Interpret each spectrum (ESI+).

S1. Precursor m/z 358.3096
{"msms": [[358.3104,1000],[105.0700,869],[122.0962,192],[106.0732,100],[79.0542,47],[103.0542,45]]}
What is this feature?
Ion formula C24H40NO+; adduct and structure open. Possibly formed in the source. Confidence 1.00. RT = 1015 s.
Peaks:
  358.3104 precursor
  122.0962 C8H12N+
  105.0700 C8H9+
  103.0542 C8H7+
  79.0542 C6H7+

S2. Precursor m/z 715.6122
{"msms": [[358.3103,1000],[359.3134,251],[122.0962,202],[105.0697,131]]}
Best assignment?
Ion formula C48H79N2O2+; adduct and structure open. Confidence 0.99. RT = 1016 s.
Peaks:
  358.3103 C24H40NO+
  122.0962 C8H12N+
  105.0697 C8H9+

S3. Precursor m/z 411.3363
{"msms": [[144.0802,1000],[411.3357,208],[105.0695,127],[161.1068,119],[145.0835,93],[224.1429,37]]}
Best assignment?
Ion C27H43N2O+, likely [M+H]+ of C27H42N2O; structure open. Class: Indoles and derivatives. Confidence 0.97. RT = 1029 s.
Peaks:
  411.3357 precursor
  161.1068 C10H13N2+
  144.0802 C10H10N+
  105.0695 C8H9+

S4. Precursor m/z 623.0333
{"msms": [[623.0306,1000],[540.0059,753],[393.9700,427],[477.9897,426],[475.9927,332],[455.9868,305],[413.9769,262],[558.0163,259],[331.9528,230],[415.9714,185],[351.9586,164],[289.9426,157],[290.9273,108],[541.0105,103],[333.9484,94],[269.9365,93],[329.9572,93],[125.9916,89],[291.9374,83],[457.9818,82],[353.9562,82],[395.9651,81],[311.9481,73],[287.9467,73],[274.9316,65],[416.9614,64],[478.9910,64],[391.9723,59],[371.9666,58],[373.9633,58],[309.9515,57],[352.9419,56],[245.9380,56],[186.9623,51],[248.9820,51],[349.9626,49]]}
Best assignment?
No confident match or formula. RT = 1029 s

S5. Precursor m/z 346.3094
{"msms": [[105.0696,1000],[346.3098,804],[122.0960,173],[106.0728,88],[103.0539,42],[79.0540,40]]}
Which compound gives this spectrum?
Ion formula C23H40NO+; adduct and structure open. Confidence 1.00. RT = 1040 s.
Peaks:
  346.3098 precursor
  122.0960 C8H12N+
  105.0696 C8H9+
  103.0539 C8H7+
  79.0540 C6H7+

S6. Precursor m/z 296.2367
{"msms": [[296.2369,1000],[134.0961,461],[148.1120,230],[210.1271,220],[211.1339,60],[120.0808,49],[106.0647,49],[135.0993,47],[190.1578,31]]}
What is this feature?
Ion formula C21H30N+; adduct and structure open. Confidence 1.00. RT = 1049 s.
Peaks:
  296.2369 precursor
  210.1271 C15H16N+ (loss of C6H14)
  148.1120 C10H14N+ (loss of C11H16)
  134.0961 C9H12N+ (loss of C12H18)
  120.0808 C8H10N+ (loss of C13H20)
  106.0647 C7H8N+ (loss of C14H22)

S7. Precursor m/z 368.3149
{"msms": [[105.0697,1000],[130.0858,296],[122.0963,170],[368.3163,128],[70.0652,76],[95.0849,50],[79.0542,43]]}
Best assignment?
Best ion formula, uncertain: C22H42NO3+. Confidence 0.71. RT = 1056 s.
Peaks:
  368.3163 precursor
  130.0858 C6H12NO2+
  122.0963 C8H12N+
  105.0697 C8H9+
  95.0849 C7H11+
  79.0542 C6H7+
  70.0652 C4H8N+

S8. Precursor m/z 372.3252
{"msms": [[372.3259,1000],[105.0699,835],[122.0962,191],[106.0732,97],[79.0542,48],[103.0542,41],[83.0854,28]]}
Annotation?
Ion formula C25H42NO+; adduct and structure open. Possibly formed in the source. Confidence 1.00. RT = 1056 s.
Peaks:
  372.3259 precursor
  122.0962 C8H12N+
  105.0699 C8H9+
  103.0542 C8H7+
  79.0542 C6H7+

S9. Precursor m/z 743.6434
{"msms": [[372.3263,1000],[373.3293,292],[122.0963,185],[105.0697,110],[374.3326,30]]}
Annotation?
Ion formula C50H83N2O2+; adduct and structure open. Confidence 0.98. RT = 1059 s.
Peaks:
  372.3263 C25H42NO+
  122.0963 C8H12N+
  105.0697 C8H9+

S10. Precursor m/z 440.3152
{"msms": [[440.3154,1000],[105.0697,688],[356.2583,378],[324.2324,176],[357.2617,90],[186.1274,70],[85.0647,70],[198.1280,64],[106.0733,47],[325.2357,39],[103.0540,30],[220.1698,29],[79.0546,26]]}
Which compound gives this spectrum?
Ion formula C28H42NO3+; adduct and structure open. Confidence 0.99. RT = 1069 s.
Peaks:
  440.3154 precursor
  356.2583 C23H34NO2+ (loss of C5H8O)
  324.2324 C22H30NO+ (loss of C6H12O2)
  220.1698 C14H22NO+
  198.1280 C14H16N+
  186.1274 C13H16N+
  105.0697 C8H9+
  103.0540 C8H7+
  85.0647 C5H9O+

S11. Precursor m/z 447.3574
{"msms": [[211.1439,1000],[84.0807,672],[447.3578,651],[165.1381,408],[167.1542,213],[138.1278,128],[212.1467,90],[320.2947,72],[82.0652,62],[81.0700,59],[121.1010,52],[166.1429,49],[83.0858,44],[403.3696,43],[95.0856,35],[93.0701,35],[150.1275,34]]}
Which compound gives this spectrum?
Best ion formula, uncertain: C27H47N2O3+. Confidence 0.86. RT = 1071 s.
Peaks:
  447.3578 precursor
  403.3696 C26H47N2O+ (loss of CO2)
  320.2947 C21H38NO+ (loss of C6H9NO2)
  211.1439 C11H19N2O2+
  167.1542 C10H19N2+
  165.1381 C10H17N2+
  138.1278 C9H16N+
  121.1010 C9H13+
  84.0807 C5H10N+
  83.0858 C6H11+
  82.0652 C5H8N+
  81.0700 C6H9+

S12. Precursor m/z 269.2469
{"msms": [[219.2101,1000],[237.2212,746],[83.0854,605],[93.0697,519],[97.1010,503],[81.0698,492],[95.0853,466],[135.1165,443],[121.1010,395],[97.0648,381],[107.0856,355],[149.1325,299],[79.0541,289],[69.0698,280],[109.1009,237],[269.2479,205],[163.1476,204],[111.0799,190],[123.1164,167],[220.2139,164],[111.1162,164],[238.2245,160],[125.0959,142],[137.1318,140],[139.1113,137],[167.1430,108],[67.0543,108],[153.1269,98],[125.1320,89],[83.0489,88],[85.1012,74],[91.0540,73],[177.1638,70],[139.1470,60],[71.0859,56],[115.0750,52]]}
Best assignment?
Ion formula C17H33O2+; adduct and structure open. Class: Fatty Acyls. Possibly formed in the source. Confidence 1.00. RT = 1076 s.
Peaks:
  269.2479 precursor
  237.2212 C16H29O+ (loss of CH4O)
  219.2101 C16H27+ (loss of CH6O2)
  167.1430 C11H19O+ (loss of C6H14O)
  153.1269 C10H17O+ (loss of C7H16O)
  139.1470 C10H19+ (loss of C7H14O2)
  139.1113 C9H15O+ (loss of C8H18O)
  137.1318 C10H17+ (loss of C7H16O2)
  135.1165 C10H15+ (loss of C7H18O2)
  125.1320 C9H17+ (loss of C8H16O2)
  125.0959 C8H13O+ (loss of C9H20O)
  123.1164 C9H15+ (loss of C8H18O2)
  121.1010 C9H13+ (loss of C8H20O2)
  115.0750 C6H11O2+ (loss of C11H22)
  111.1162 C8H15+ (loss of C9H18O2)
  111.0799 C7H11O+ (loss of C10H22O)
  109.1009 C8H13+ (loss of C9H20O2)
  107.0856 C8H11+ (loss of C9H22O2)
  97.1010 C7H13+ (loss of C10H20O2)
  97.0648 C6H9O+ (loss of C11H24O)
  95.0853 C7H11+ (loss of C10H22O2)
  93.0697 C7H9+ (loss of C10H24O2)
  91.0540 C7H7+ (loss of C10H26O2)
  85.1012 C6H13+ (loss of C11H20O2)
  83.0854 C6H11+ (loss of C11H22O2)
  83.0489 C5H7O+ (loss of C12H26O)
  81.0698 C6H9+ (loss of C11H24O2)
  79.0541 C6H7+ (loss of C11H26O2)
  71.0859 C5H11+ (loss of C12H22O2)
  69.0698 C5H9+
  67.0543 C5H7+

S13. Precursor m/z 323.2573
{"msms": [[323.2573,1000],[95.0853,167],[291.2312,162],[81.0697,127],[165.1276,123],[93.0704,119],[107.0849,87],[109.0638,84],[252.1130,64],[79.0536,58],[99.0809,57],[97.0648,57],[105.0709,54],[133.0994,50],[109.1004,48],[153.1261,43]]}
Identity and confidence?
Ion C20H35O3+, likely [M+H]+ of C20H34O3; structure open. Confidence 0.76. RT = 1078 s.
Peaks:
  323.2573 precursor
  291.2312 C19H31O2+ (loss of CH4O)
  165.1276 C11H17O+ (loss of C9H18O2)
  109.1004 C8H13+
  109.0638 C7H9O+
  107.0849 C8H11+
  99.0809 C6H11O+
  97.0648 C6H9O+
  95.0853 C7H11+
  93.0704 C7H9+
  81.0697 C6H9+
  79.0536 C6H7+

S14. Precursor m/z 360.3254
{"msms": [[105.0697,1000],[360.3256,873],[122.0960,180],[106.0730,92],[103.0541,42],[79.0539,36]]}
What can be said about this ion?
[M+H]+ of C16 0 N-Acyl 2-phenylethylamine (C24H41NO); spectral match. CCCCCCCCCCCCCCCC(=O)NCCc1ccccc1 Chain isomers are possible. RT = 1085 s.
Peaks:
  360.3256 precursor
  122.0960 C8H12N+
  105.0697 C8H9+
  103.0541 C8H7+

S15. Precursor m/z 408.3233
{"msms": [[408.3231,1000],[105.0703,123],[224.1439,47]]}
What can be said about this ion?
Ion C26H43NNaO+, likely [M+Na]+ of C26H43NO; structure open. Another ion of the same compound would help confirm this. Confidence 0.91. RT = 1096 s.
Peaks:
  408.3231 precursor
  105.0703 C8H9+

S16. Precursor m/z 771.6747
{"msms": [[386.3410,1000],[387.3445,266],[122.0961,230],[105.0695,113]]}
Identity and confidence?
Ion formula C52H87N2O2+; adduct and structure open. Confidence 0.97. RT = 1097 s.
Peaks:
  386.3410 C26H44NO+
  122.0961 C8H12N+
  105.0695 C8H9+

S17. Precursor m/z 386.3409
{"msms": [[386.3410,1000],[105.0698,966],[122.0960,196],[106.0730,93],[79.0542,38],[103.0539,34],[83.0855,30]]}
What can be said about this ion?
Ion formula C26H44NO+; adduct and structure open. Confidence 1.00. RT = 1098 s.
Peaks:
  386.3410 precursor
  122.0960 C8H12N+
  105.0698 C8H9+

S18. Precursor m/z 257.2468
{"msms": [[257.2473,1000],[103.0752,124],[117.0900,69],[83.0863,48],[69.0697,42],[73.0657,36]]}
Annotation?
Ion C16H33O2+, likely [M+H]+ of C16H32O2; structure open. Confidence 0.93. RT = 1103 s.
Peaks:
  257.2473 precursor
  117.0900 C6H13O2+ (loss of C10H20)
  103.0752 C5H11O2+ (loss of C11H22)
  83.0863 C6H11+ (loss of C10H22O2)
  73.0657 C4H9O+ (loss of C12H24O)
  69.0697 C5H9+ (loss of C11H24O2)
Possible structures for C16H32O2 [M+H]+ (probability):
  Methyl pentadecanoate, CCCCCCCCCCCCCCC(=O)OC, p=0.41
  Palmitic acid, CCCCCCCCCCCCCCCC(=O)O, p=0.04
  Ethyl myristate, CCCCCCCCCCCCCC(=O)OCC, p=0.04
  not listed, p=0.51

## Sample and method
Source: Pseudoalteromonas
MS platform: impact II
Sample metadata: extract: fresh (wet) material; material: bacterial culture from coral isolate
